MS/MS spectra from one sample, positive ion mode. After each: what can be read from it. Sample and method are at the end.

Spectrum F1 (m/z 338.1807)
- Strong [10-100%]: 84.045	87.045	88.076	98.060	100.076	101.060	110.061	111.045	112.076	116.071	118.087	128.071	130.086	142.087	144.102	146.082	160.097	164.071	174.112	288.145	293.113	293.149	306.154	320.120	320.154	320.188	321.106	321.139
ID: C14H28NO8+; most likely C14H27NO8 as [M+H]+. No structure assigned. Likely class: Organooxygen compounds. (p = 0.95). Elutes at 1.6 min.
Annotated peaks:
  84.045 = C4H6NO+
  87.045 = C4H7O2+
  88.076 = C4H10NO+
  98.060 = C5H8NO+
  100.076 = C5H10NO+
  101.060 = C5H9O2+
  110.061 = C6H8NO+
  111.045 = C6H7O2+
  112.076 = C6H10NO+
  116.071 = C5H10NO2+
  118.087 = C5H12NO2+
  128.071 = C6H10NO2+
  130.086 = C6H12NO2+
  142.087 = C7H12NO2+
  144.102 = C7H14NO2+
  146.082 = C6H12NO3+
  160.097 = C7H14NO3+
  164.071 = C9H10NO2+
  174.112 = C8H16NO3+
  288.145 = C13H22NO6+ loss of CH6O2
  306.154 = C13H24NO7+ loss of CH4O

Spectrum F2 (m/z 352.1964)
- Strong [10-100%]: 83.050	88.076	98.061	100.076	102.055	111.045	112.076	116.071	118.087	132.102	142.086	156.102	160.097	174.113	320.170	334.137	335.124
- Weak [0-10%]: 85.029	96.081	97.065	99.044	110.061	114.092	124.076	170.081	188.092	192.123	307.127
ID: C15H30NO8+; most likely C15H29NO8 as [M+H]+. No structure assigned. (p = 0.97). Elutes at 1.7 min.
Annotated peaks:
  83.050 = C5H7O+
  85.029 = C4H5O2+
  88.076 = C4H10NO+
  96.081 = C6H10N+
  97.065 = C6H9O+
  98.061 = C5H8NO+
  99.044 = C5H7O2+
  100.076 = C5H10NO+
  102.055 = C4H8NO2+
  110.061 = C6H8NO+
  111.045 = C6H7O2+
  112.076 = C6H10NO+
  114.092 = C6H12NO+
  116.071 = C5H10NO2+
  118.087 = C5H12NO2+
  124.076 = C7H10NO+
  132.102 = C6H14NO2+
  142.086 = C7H12NO2+
  156.102 = C8H14NO2+
  160.097 = C7H14NO3+
  170.081 = C8H12NO3+
  174.113 = C8H16NO3+
  188.092 = C8H14NO4+
  192.123 = C8H18NO4+

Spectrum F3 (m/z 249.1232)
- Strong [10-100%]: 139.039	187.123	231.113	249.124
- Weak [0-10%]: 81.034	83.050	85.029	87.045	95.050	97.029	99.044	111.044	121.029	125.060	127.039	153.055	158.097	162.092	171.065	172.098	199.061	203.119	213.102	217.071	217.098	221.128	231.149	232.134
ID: Ion formula C13H17N2O3+; adduct and structure open. (p = 1.00). Elutes at 1.7 min.
Annotated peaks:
  81.034 = C5H5O+
  83.050 = C5H7O+
  85.029 = C4H5O2+
  87.045 = C4H7O2+
  95.050 = C6H7O+
  97.029 = C5H5O2+
  99.044 = C5H7O2+
  111.044 = C6H7O2+
  121.029 = C7H5O2+
  125.060 = C7H9O2+
  127.039 = C6H7O3+
  139.039 = C7H7O3+
  153.055 = C8H9O3+ loss of C5H8N2
  158.097 = C11H12N+ loss of C2H5NO3
  162.092 = C10H12NO+ loss of C3H5NO2
  172.098 = C8H14NO3+ loss of C5H3N
  187.123 = C12H15N2+ loss of CH2O3
  203.119 = C12H15N2O+ loss of CH2O2
  217.098 = C12H13N2O2+ loss of CH4O
  231.113 = C13H15N2O2+ loss of H2O
  249.124 = C13H17N2O3+ (precursor)

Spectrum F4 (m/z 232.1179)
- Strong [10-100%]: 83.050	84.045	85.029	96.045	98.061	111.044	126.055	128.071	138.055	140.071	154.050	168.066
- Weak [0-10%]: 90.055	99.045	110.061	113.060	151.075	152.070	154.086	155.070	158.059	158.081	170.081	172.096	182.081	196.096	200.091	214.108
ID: Ion formula C10H18NO5+; adduct and structure open. (p = 1.00). Elutes at 1.7 min.
Annotated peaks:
  83.050 = C5H7O+
  84.045 = C4H6NO+
  85.029 = C4H5O2+
  90.055 = C3H8NO2+
  96.045 = C5H6NO+
  98.061 = C5H8NO+
  99.045 = C5H7O2+
  110.061 = C6H8NO+
  111.044 = C6H7O2+
  113.060 = C6H9O2+
  126.055 = C6H8NO2+
  128.071 = C6H10NO2+
  138.055 = C7H8NO2+ loss of C3H10O3
  140.071 = C7H10NO2+ loss of C3H8O3
  151.075 = C9H11O2+ loss of CH7NO3
  152.070 = C8H10NO2+ loss of C2H8O3
  154.050 = C7H8NO3+ loss of C3H10O2
  154.086 = C8H12NO2+ loss of C2H6O3
  168.066 = C8H10NO3+ loss of C2H8O2
  214.108 = C10H16NO4+ loss of H2O

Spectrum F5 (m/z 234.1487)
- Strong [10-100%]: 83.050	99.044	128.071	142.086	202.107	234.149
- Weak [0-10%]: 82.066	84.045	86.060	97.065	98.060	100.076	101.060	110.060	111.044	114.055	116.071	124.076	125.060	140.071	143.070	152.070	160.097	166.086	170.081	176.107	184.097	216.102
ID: Ion formula C14H20NO2+; adduct and structure open. (p = 1.00). Elutes at 1.7 min.
Annotated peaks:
  82.066 = C5H8N+
  83.050 = C5H7O+
  84.045 = C4H6NO+
  86.060 = C4H8NO+
  97.065 = C6H9O+
  98.060 = C5H8NO+
  99.044 = C5H7O2+
  100.076 = C5H10NO+
  101.060 = C5H9O2+
  110.060 = C6H8NO+
  111.044 = C6H7O2+
  114.055 = C5H8NO2+
  116.071 = C5H10NO2+
  124.076 = C7H10NO+
  125.060 = C7H9O2+
  128.071 = C6H10NO2+
  140.071 = C7H10NO2+ loss of C7H10
  142.086 = C7H12NO2+ loss of C7H8
  152.070 = C8H10NO2+ loss of C6H10
  166.086 = C9H12NO2+ loss of C5H8
  176.107 = C11H14NO+ loss of C3H6O
  234.149 = C14H20NO2+ (precursor)

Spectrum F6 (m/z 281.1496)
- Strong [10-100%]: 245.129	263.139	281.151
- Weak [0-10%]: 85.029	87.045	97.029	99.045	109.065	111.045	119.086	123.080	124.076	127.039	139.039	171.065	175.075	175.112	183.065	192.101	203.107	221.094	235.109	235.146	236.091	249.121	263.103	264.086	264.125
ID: Ion formula C14H21N2O4+; adduct and structure open. (p = 0.95). Elutes at 1.7 min.
Annotated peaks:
  85.029 = C4H5O2+
  87.045 = C4H7O2+
  97.029 = C5H5O2+
  99.045 = C5H7O2+
  109.065 = C7H9O+
  111.045 = C6H7O2+
  119.086 = C9H11+
  124.076 = C7H10NO+
  127.039 = C6H7O3+
  139.039 = C7H7O3+
  175.112 = C12H15O+
  203.107 = C13H15O2+ loss of CH6N2O2
  235.109 = C12H15N2O3+ loss of C2H6O
  245.129 = C14H17N2O2+ loss of 2 H2O
  263.139 = C14H19N2O3+ loss of H2O
  281.151 = C14H21N2O4+ (precursor)

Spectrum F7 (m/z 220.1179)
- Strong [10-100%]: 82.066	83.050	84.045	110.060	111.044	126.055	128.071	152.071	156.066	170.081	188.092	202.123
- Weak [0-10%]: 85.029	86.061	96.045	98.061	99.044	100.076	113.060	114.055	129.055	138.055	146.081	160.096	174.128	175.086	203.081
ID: C9H18NO5+; most likely C9H17NO5 as [M+H]+. No structure assigned. (p = 0.98). Elutes at 1.7 min.
Annotated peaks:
  82.066 = C5H8N+
  83.050 = C5H7O+
  84.045 = C4H6NO+
  85.029 = C4H5O2+
  86.061 = C4H8NO+
  96.045 = C5H6NO+
  98.061 = C5H8NO+
  99.044 = C5H7O2+
  100.076 = C5H10NO+
  110.060 = C6H8NO+
  111.044 = C6H7O2+
  113.060 = C6H9O2+
  114.055 = C5H8NO2+
  126.055 = C6H8NO2+ loss of C3H10O3
  128.071 = C6H10NO2+ loss of C3H8O3
  129.055 = C6H9O3+ loss of C3H9NO2
  138.055 = C7H8NO2+ loss of C2H10O3
  146.081 = C6H12NO3+ loss of C3H6O2
  152.071 = C8H10NO2+ loss of CH8O3
  156.066 = C7H10NO3+ loss of C2H8O2
  160.096 = C7H14NO3+ loss of C2H4O2
  170.081 = C8H12NO3+ loss of CH6O2
  188.092 = C8H14NO4+ loss of CH4O

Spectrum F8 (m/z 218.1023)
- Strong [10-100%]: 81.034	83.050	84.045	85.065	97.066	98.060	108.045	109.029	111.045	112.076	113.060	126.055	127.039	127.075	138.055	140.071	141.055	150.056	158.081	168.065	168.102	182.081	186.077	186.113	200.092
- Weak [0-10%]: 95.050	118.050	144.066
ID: Ion formula C9H16NO5+; adduct and structure open. (p = 1.00). Elutes at 1.7 min.
Annotated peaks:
  81.034 = C5H5O+
  83.050 = C5H7O+
  84.045 = C4H6NO+
  85.065 = C5H9O+
  95.050 = C6H7O+
  97.066 = C6H9O+
  98.060 = C5H8NO+
  108.045 = C6H6NO+
  109.029 = C6H5O2+
  111.045 = C6H7O2+
  112.076 = C6H10NO+
  113.060 = C6H9O2+
  118.050 = C4H8NO3+
  126.055 = C6H8NO2+ loss of C3H8O3
  127.039 = C6H7O3+ loss of C3H9NO2
  127.075 = C7H11O2+ loss of C2H5NO3
  138.055 = C7H8NO2+ loss of C2H8O3
  140.071 = C7H10NO2+ loss of C2H6O3
  141.055 = C7H9O3+ loss of C2H7NO2
  144.066 = C6H10NO3+ loss of C3H6O2
  150.056 = C8H8NO2+ loss of CH8O3
  158.081 = C7H12NO3+ loss of C2H4O2
  168.065 = C8H10NO3+ loss of CH6O2
  182.081 = C9H12NO3+ loss of 2 H2O
  186.077 = C8H12NO4+ loss of CH4O
  200.092 = C9H14NO4+ loss of H2O

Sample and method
Source given for the study: environmental samples
Acquired on: Q Exactive
This injection: setting: California Current Ecosystem, open ocean; material: seawater dissolved organic matter; extract: solid-phase extraction, PPL cartridge
Study: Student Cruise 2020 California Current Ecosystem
